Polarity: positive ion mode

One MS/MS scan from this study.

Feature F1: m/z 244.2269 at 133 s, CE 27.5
57.0701 57 C4H9+
62.0601 78 C2H8NO+
71.0854 44 C5H11+
85.1010 27 C6H13+
90.9765 22
100.0755 17 C5H10NO+
107.9666 69
226.1816 13
226.2159 100 C14H28NO+
244.2271 30 C14H30NO2+ precursor

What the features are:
F1 (244.2269): Lipid: NAE 12:0 (C14H29NO2, [M+H]+).
